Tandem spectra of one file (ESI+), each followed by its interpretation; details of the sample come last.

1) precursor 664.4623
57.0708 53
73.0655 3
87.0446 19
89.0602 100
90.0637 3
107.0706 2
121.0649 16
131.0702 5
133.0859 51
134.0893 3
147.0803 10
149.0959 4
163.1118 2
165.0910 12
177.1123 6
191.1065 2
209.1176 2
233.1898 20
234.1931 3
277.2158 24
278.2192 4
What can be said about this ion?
Likely formula C34H62O11 ([M+NH4]+, ion C34H66NO11+). RT 1670 s.
Peak formulas, by exact mass: 57.0708 = C4H9+ | 87.0446 = C4H7O2+ | 89.0602 = C4H9O2+ | 121.0649 = C8H9O+ | 131.0702 = C6H11O3+ | 133.0859 = C6H13O3+ | 147.0803 = C10H11O+ | 165.0910 = C10H13O2+ | 177.1123 = C8H17O4+ | 233.1898 = C16H25O+ | 277.2158 = C18H29O2+
Candidates for C34H62O11 [M+NH4]+, with the chance of each: Oxtoxynol-10, CC(C)(C)CC(C)(C)c1ccc(OCCOCCOCCOCCOCCOCCOCCOCCOCCOCCO)cc1, p=0.48 | CCCCCCCCc1ccc(OCCOCCOCCOCCOCCOCCOCCOCCOCCOCCO)cc1, p=0.10 | not listed, p=0.42

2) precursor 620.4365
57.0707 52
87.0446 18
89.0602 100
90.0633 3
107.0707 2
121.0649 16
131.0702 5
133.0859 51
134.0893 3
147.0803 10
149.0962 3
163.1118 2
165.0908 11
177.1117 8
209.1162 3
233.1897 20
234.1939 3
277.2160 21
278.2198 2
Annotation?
Likely formula C32H58O10 ([M+NH4]+, ion C32H62NO10+). RT 1670 s.
Peak formulas, by exact mass: 57.0707 = C4H9+ | 87.0446 = C4H7O2+ | 89.0602 = C4H9O2+ | 121.0649 = C8H9O+ | 131.0702 = C6H11O3+ | 133.0859 = C6H13O3+ | 147.0803 = C10H11O+ | 165.0908 = C10H13O2+ | 177.1117 = C8H17O4+ | 233.1897 = C16H25O+ | 277.2160 = C18H29O2+
Candidates for C32H58O10 [M+NH4]+, with the chance of each: Igepal CA, CC(C)(C)CC(C)(C)c1ccc(OCCOCCOCCOCCOCCOCCOCCOCCOCCO)cc1, p=0.48 | CCCCCCCCc1ccc(OCCOCCOCCOCCOCCOCCOCCOCCOCCO)cc1, p=0.10 | not listed, p=0.42

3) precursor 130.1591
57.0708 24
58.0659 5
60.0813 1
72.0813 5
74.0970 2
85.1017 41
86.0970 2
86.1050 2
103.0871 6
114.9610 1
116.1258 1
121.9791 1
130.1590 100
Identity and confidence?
The ion is C8H20N+. Likely class: Organonitrogen compounds. RT 1671 s.
Peak formulas, by exact mass: 57.0708 = C4H9+ loss of C4H11N | 58.0659 = C3H8N+ loss of C5H12 | 72.0813 = C4H10N+ loss of C4H10 | 74.0970 = C4H12N+ loss of C4H8 | 85.1017 = C6H13+ loss of C2H7N | 86.0970 = C5H12N+ loss of C3H8 | 130.1590 = precursor

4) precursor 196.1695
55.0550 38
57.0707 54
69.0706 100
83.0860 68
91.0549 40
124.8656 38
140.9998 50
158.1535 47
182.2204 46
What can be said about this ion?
The ion is C12H22NO+. RT 1673 s.
Peak formulas, by exact mass: 55.0550 = C4H7+ | 57.0707 = C4H9+ | 69.0706 = C5H9+ | 83.0860 = C6H11+ | 91.0549 = C7H7+ | 158.1535 = C9H20NO+ loss of C3H2

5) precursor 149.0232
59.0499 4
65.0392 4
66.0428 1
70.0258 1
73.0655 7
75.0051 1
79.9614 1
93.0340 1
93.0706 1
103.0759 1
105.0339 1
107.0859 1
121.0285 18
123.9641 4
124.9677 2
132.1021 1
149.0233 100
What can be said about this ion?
The ion is C8H5O3+. Possibly formed in the source. RT 1673 s.
Peak formulas, by exact mass: 65.0392 = C5H5+ loss of C3O3 | 93.0340 = C6H5O+ loss of C2O2 | 105.0339 = C7H5O+ loss of CO2 | 121.0285 = C7H5O2+ loss of CO | 149.0233 = precursor

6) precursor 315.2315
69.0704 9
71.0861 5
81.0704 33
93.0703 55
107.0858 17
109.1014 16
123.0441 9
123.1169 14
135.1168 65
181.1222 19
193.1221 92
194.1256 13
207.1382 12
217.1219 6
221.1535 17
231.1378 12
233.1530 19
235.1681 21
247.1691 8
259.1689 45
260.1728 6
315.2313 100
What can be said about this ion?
Likely formula C21H30O2 ([M+H]+, ion C21H31O2+). RT 1674 s.
Peak formulas, by exact mass: 69.0704 = C5H9+ | 71.0861 = C5H11+ | 81.0704 = C6H9+ | 93.0703 = C7H9+ | 107.0858 = C8H11+ | 109.1014 = C8H13+ | 123.0441 = C7H7O2+ | 123.1169 = C9H15+ | 135.1168 = C10H15+ | 181.1222 = C11H17O2+ | 193.1221 = C12H17O2+ | 207.1382 = C13H19O2+ | 217.1219 = C14H17O2+ loss of C7H14 | 221.1535 = C14H21O2+ loss of C7H10 | 231.1378 = C15H19O2+ loss of C6H12 | 233.1530 = C15H21O2+ loss of C6H10 | 247.1691 = C16H23O2+ loss of C5H8 | 259.1689 = C17H23O2+ loss of C4H8 | 315.2313 = precursor
Candidates for C21H30O2 [M+H]+, with the chance of each: delta9-Tetrahydrocannabinol, CCCCCc1cc(O)c2c(c1)OC(C)(C)C1CCC(C)=CC21, p=0.21 | Cannabidiol, C=C(C)C1CCC(C)=CC1c1c(O)cc(CCCCC)cc1O, p=0.19 | Isotetrahydrocannabinol, C=C(C)C1CCC2(C)CC1c1c(O)cc(CCCCC)cc1O2, p=0.04 | C=C(C)C1CCC=C(C)C1c1c(O)cc(CCCCC)cc1O, p=0.04 | CC=CC1CCC(C)=CC1c1c(O)cc(CCCCC)cc1O, p=0.04 | not listed, p=0.48

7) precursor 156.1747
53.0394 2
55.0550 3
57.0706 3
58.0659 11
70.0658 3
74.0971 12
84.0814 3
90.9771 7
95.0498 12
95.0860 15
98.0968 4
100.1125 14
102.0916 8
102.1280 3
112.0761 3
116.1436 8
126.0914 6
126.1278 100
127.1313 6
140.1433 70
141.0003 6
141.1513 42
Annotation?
The ion is C10H22N+. RT 1674 s.
Peak formulas, by exact mass: 58.0659 = C3H8N+ loss of C7H14 | 74.0971 = C4H12N+ loss of C6H10 | 100.1125 = C6H14N+ loss of C4H8 | 116.1436 = C7H18N+ loss of C3H4 | 126.1278 = C8H16N+ loss of C2H6 | 140.1433 = C9H18N+ loss of CH4

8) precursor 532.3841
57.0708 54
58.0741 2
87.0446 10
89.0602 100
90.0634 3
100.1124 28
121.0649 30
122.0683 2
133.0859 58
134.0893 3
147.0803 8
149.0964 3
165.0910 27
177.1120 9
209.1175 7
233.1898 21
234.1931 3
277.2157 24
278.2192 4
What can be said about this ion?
The ion is C28H54NO8+. Likely class: Benzene and substituted derivatives. RT 1674 s.
Peak formulas, by exact mass: 57.0708 = C4H9+ | 87.0446 = C4H7O2+ | 121.0649 = C8H9O+ | 147.0803 = C10H11O+ | 165.0910 = C10H13O2+ | 209.1175 = C12H17O3+ | 233.1898 = C16H25O+ | 277.2157 = C18H29O2+

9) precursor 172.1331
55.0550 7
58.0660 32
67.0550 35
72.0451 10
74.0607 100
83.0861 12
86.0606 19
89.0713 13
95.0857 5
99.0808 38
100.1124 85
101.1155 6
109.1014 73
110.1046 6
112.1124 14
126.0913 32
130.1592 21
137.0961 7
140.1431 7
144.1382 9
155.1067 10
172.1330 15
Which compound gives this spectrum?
The ion is C9H18NO2+. RT 1675 s.
Peak formulas, by exact mass: 55.0550 = C4H7+ | 67.0550 = C5H7+ | 83.0861 = C6H11+ loss of C3H7NO2 | 95.0857 = C7H11+ loss of C2H7NO2 | 99.0808 = C6H11O+ loss of C3H7NO | 109.1014 = C8H13+ loss of CH5NO2 | 137.0961 = C9H13O+ loss of H2O + NH3 | 155.1067 = C9H15O2+ loss of NH3 | 172.1330 = precursor

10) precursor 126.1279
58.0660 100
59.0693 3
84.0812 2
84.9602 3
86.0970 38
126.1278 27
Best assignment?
The ion is C8H16N+. Possibly formed in the source. RT 1675 s.
Peak formulas, by exact mass: 58.0660 = C3H8N+ loss of C5H8 | 86.0970 = C5H12N+ loss of C3H4 | 126.1278 = precursor

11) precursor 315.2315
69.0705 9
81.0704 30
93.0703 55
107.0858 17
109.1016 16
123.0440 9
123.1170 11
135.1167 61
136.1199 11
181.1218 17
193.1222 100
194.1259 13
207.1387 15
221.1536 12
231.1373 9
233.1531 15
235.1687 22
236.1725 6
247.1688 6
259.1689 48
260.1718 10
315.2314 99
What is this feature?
Likely formula C21H30O2 ([M+H]+, ion C21H31O2+). RT 1676 s.
Peak formulas, by exact mass: 69.0705 = C5H9+ | 81.0704 = C6H9+ | 93.0703 = C7H9+ | 107.0858 = C8H11+ | 109.1016 = C8H13+ | 123.0440 = C7H7O2+ | 123.1170 = C9H15+ | 135.1167 = C10H15+ | 181.1218 = C11H17O2+ | 193.1222 = C12H17O2+ | 207.1387 = C13H19O2+ | 221.1536 = C14H21O2+ loss of C7H10 | 231.1373 = C15H19O2+ loss of C6H12 | 233.1531 = C15H21O2+ loss of C6H10 | 235.1687 = C15H23O2+ loss of C6H8 | 247.1688 = C16H23O2+ loss of C5H8 | 259.1689 = C17H23O2+ loss of C4H8 | 315.2314 = precursor
Candidates for C21H30O2 [M+H]+, with the chance of each: delta9-Tetrahydrocannabinol, CCCCCc1cc(O)c2c(c1)OC(C)(C)C1CCC(C)=CC21, p=0.21 | Cannabidiol, C=C(C)C1CCC(C)=CC1c1c(O)cc(CCCCC)cc1O, p=0.19 | Isotetrahydrocannabinol, C=C(C)C1CCC2(C)CC1c1c(O)cc(CCCCC)cc1O2, p=0.04 | C=C(C)C1CCC=C(C)C1c1c(O)cc(CCCCC)cc1O, p=0.04 | CC=CC1CCC(C)=CC1c1c(O)cc(CCCCC)cc1O, p=0.04 | not listed, p=0.48

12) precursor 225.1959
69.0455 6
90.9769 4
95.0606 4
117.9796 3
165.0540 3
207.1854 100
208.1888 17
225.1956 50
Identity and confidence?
Likely formula C13H24N2O ([M+H]+, ion C13H25N2O+). RT 1677 s.
Peak formulas, by exact mass: 69.0455 = C3H5N2+ | 207.1854 = C13H23N2+ loss of H2O | 225.1956 = precursor
Candidates for C13H24N2O [M+H]+, with the chance of each: 1-(1H-imidazol-2-yl)decan-1-ol, CCCCCCCCCC(O)c1ncc[nH]1, p=0.36 | 1-(1H-imidazol-2-yl)decan-2-ol, CCCCCCCCC(O)Cc1ncc[nH]1, p=0.12 | CCCCCCCCCC(O)c1cnc[nH]1 (in silico), p=0.04 | not listed, p=0.48

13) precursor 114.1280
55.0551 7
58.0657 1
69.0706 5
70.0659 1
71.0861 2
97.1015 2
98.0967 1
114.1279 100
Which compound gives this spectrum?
Likely formula C7H15N ([M+H]+, ion C7H16N+). RT 1677 s.
Peak formulas, by exact mass: 55.0551 = C4H7+ loss of C3H9N | 58.0657 = C3H8N+ loss of C4H8 | 69.0706 = C5H9+ loss of C2H7N | 70.0659 = C4H8N+ loss of C3H8 | 71.0861 = C5H11+ loss of C2H5N | 97.1015 = C7H13+ loss of NH3 | 98.0967 = C6H12N+ loss of CH4 | 114.1279 = precursor
Candidates for C7H15N [M+H]+, with the chance of each: Azocane, C1CCCNCCC1, p=0.10 | 2,6-Dimethylpiperidine, CC1CCCC(C)N1, p=0.04 | hept-6-en-1-amine, C=CCCCCCN, p=0.03 | N-ethenyl-3-methylbutan-1-amine, C=CNCCC(C)C, p=0.03 | not listed, p=0.80

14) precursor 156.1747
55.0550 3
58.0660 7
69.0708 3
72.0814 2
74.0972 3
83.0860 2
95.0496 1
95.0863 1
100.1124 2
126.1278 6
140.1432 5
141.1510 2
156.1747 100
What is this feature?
The ion is C10H22N+. RT 1677 s.
Peak formulas, by exact mass: 55.0550 = C4H7+ | 58.0660 = C3H8N+ loss of C7H14 | 69.0708 = C5H9+ loss of C5H13N | 72.0814 = C4H10N+ loss of C6H12 | 74.0972 = C4H12N+ loss of C6H10 | 83.0860 = C6H11+ loss of C4H11N | 100.1124 = C6H14N+ loss of C4H8 | 126.1278 = C8H16N+ loss of C2H6 | 140.1432 = C9H18N+ loss of CH4 | 156.1747 = precursor
Candidates for C10H22N [M]+, with the chance of each: 1,1,4,4-tetramethylazepan-1-ium, CC1(C)CCC[N+](C)(C)CC1, p=0.10 | 1,1,2,2,3,3-hexamethylpyrrolidin-1-ium, CC1(C)CC[N+](C)(C)C1(C)C, p=0.04 | not listed, p=0.86

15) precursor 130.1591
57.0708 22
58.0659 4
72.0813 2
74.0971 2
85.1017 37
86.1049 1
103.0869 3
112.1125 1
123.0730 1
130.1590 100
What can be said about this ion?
The ion is C8H20N+. RT 1679 s.
Peak formulas, by exact mass: 57.0708 = C4H9+ loss of C4H11N | 58.0659 = C3H8N+ loss of C5H12 | 72.0813 = C4H10N+ loss of C4H10 | 74.0971 = C4H12N+ loss of C4H8 | 85.1017 = C6H13+ loss of C2H7N | 130.1590 = precursor

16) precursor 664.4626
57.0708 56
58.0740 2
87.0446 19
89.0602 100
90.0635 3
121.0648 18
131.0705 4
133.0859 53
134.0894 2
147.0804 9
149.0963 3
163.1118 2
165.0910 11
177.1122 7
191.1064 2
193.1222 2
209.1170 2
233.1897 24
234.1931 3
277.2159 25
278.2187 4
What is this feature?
Likely formula C34H62O11 ([M+NH4]+, ion C34H66NO11+). RT 1679 s.
Peak formulas, by exact mass: 57.0708 = C4H9+ | 87.0446 = C4H7O2+ | 89.0602 = C4H9O2+ | 121.0648 = C8H9O+ | 133.0859 = C6H13O3+ | 147.0804 = C10H11O+ | 165.0910 = C10H13O2+ | 177.1122 = C8H17O4+ | 233.1897 = C16H25O+ | 277.2159 = C18H29O2+
Candidates for C34H62O11 [M+NH4]+, with the chance of each: Oxtoxynol-10, CC(C)(C)CC(C)(C)c1ccc(OCCOCCOCCOCCOCCOCCOCCOCCOCCOCCO)cc1, p=0.48 | CCCCCCCCc1ccc(OCCOCCOCCOCCOCCOCCOCCOCCOCCOCCO)cc1, p=0.10 | not listed, p=0.42

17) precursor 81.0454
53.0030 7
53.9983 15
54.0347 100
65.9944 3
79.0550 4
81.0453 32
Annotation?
Unknown. RT 1679 s.

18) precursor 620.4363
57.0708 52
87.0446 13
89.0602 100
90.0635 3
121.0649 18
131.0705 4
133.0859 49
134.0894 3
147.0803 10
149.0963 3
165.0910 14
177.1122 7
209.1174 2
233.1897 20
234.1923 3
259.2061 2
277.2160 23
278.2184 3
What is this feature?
Likely formula C32H58O10 ([M+NH4]+, ion C32H62NO10+). RT 1680 s.
Peak formulas, by exact mass: 57.0708 = C4H9+ | 87.0446 = C4H7O2+ | 89.0602 = C4H9O2+ | 121.0649 = C8H9O+ | 133.0859 = C6H13O3+ | 147.0803 = C10H11O+ | 165.0910 = C10H13O2+ | 177.1122 = C8H17O4+ | 233.1897 = C16H25O+ | 277.2160 = C18H29O2+
Candidates for C32H58O10 [M+NH4]+, with the chance of each: Igepal CA, CC(C)(C)CC(C)(C)c1ccc(OCCOCCOCCOCCOCCOCCOCCOCCOCCO)cc1, p=0.48 | CCCCCCCCc1ccc(OCCOCCOCCOCCOCCOCCOCCOCCOCCO)cc1, p=0.10 | not listed, p=0.42

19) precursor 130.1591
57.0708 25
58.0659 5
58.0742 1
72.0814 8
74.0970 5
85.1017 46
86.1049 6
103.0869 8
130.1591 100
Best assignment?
The ion is C8H20N+. RT 1681 s.
Peak formulas, by exact mass: 57.0708 = C4H9+ loss of C4H11N | 58.0659 = C3H8N+ loss of C5H12 | 72.0814 = C4H10N+ loss of C4H10 | 74.0970 = C4H12N+ loss of C4H8 | 85.1017 = C6H13+ loss of C2H7N | 130.1591 = precursor

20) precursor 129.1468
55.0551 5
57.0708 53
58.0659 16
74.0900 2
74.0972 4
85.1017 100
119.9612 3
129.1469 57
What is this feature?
No confident match or formula. RT 1681 s.

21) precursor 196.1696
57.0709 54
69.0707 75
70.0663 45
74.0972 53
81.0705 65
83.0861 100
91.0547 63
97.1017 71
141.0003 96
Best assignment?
The ion is C12H22NO+. RT 1682 s.
Peak formulas, by exact mass: 69.0707 = C5H9+ | 74.0972 = C4H12N+ | 81.0705 = C6H9+ | 83.0861 = C6H11+ | 91.0547 = C7H7+ | 97.1017 = C7H13+ loss of C5H9NO

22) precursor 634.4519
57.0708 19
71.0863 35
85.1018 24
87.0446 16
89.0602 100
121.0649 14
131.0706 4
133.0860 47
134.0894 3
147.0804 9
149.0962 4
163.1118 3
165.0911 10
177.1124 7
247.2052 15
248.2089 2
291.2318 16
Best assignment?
Nonoxynol-9, C33H60O10, [M+NH4]+, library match (level 2). SMILES CCCCCCCCCc1ccc(OCCOCCOCCOCCOCCOCCOCCOCCOCCO)cc1. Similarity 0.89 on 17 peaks. RT 1682 s.
Peak formulas, by exact mass: 57.0708 = C4H9+ from *CCCC | 71.0863 = C5H11+ from *CCCCC | 85.1018 = C6H13+ from *CCCCCC | 87.0446 = C4H7O2+ | 89.0602 = C4H9O2+ from *CCOCCO | 121.0649 = C8H9O+ | 131.0706 = C6H11O3+ | 133.0860 = C6H13O3+ from *CCOCCOCCO | 147.0804 = C10H11O+ | 149.0962 = C10H13O+ | 163.1118 = C11H15O+ | 165.0911 = C10H13O2+ | 177.1124 = C8H17O4+ from *CCOCCOCCOCCO | 247.2052 = C17H27O+ from *CCOc1ccc(CCCCCCCCC)cc1 | 291.2318 = C19H31O2+ from *CCOCCOc1ccc(CCCCCCCCC)cc1

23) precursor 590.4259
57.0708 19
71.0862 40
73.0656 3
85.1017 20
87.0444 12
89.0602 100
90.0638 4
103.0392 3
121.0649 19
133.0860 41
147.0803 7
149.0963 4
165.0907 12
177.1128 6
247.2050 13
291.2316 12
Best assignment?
Likely formula C31H56O9 ([M+NH4]+, ion C31H60NO9+). Likely class: Phenol ethers. RT 1683 s.
Peak formulas, by exact mass: 57.0708 = C4H9+ | 71.0862 = C5H11+ | 85.1017 = C6H13+ | 87.0444 = C4H7O2+ | 121.0649 = C8H9O+ | 147.0803 = C10H11O+ | 149.0963 = C10H13O+ | 165.0907 = C10H13O2+ | 247.2050 = C17H27O+ | 291.2316 = C19H31O2+
Candidates for C31H56O9 [M+NH4]+, with the chance of each: CCCCCCCCCc1ccc(OCCOCCOCCOCCOCCOCCOCCOCCO)cc1, p=0.42 | CCCCCCC(C)(C)c1ccc(OCCOCCOCCOCCOCCOCCOCCOCCO)cc1, p=0.07 | CCC(C)CCC(CC)c1ccc(OCCOCCOCCOCCOCCOCCOCCOCCO)cc1, p=0.03 | not listed, p=0.48

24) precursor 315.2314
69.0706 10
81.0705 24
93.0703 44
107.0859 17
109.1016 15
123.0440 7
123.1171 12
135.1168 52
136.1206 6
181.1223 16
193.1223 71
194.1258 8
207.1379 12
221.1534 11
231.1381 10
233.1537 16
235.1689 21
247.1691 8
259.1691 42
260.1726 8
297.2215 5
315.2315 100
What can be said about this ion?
Likely formula C21H30O2 ([M+H]+, ion C21H31O2+). RT 1683 s.
Peak formulas, by exact mass: 69.0706 = C5H9+ | 81.0705 = C6H9+ | 93.0703 = C7H9+ | 107.0859 = C8H11+ | 109.1016 = C8H13+ | 123.0440 = C7H7O2+ | 123.1171 = C9H15+ | 135.1168 = C10H15+ | 181.1223 = C11H17O2+ | 193.1223 = C12H17O2+ | 207.1379 = C13H19O2+ | 221.1534 = C14H21O2+ loss of C7H10 | 231.1381 = C15H19O2+ loss of C6H12 | 233.1537 = C15H21O2+ loss of C6H10 | 235.1689 = C15H23O2+ loss of C6H8 | 247.1691 = C16H23O2+ loss of C5H8 | 259.1691 = C17H23O2+ loss of C4H8 | 297.2215 = C21H29O+ loss of H2O | 315.2315 = precursor
Candidates for C21H30O2 [M+H]+, with the chance of each: delta9-Tetrahydrocannabinol, CCCCCc1cc(O)c2c(c1)OC(C)(C)C1CCC(C)=CC21, p=0.21 | Cannabidiol, C=C(C)C1CCC(C)=CC1c1c(O)cc(CCCCC)cc1O, p=0.19 | Isotetrahydrocannabinol, C=C(C)C1CCC2(C)CC1c1c(O)cc(CCCCC)cc1O2, p=0.04 | C=C(C)C1CCC=C(C)C1c1c(O)cc(CCCCC)cc1O, p=0.04 | CC=CC1CCC(C)=CC1c1c(O)cc(CCCCC)cc1O, p=0.04 | not listed, p=0.48

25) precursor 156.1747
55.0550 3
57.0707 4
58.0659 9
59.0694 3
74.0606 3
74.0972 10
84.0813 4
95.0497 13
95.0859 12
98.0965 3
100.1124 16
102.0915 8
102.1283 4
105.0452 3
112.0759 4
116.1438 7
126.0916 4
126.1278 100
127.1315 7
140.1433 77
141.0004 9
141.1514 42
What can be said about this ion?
The ion is C10H22N+. RT 1684 s.
Peak formulas, by exact mass: 58.0659 = C3H8N+ loss of C7H14 | 74.0972 = C4H12N+ loss of C6H10 | 84.0813 = C5H10N+ loss of C5H12 | 100.1124 = C6H14N+ loss of C4H8 | 102.1283 = C6H16N+ loss of C4H6 | 116.1438 = C7H18N+ loss of C3H4 | 126.1278 = C8H16N+ loss of C2H6 | 140.1433 = C9H18N+ loss of CH4

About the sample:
Species named by the depositors: Water
Study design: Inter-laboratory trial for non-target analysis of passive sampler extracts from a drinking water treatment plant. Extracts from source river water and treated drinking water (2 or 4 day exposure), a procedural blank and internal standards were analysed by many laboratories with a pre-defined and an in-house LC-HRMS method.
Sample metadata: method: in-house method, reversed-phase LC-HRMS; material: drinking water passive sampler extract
Tags: Network
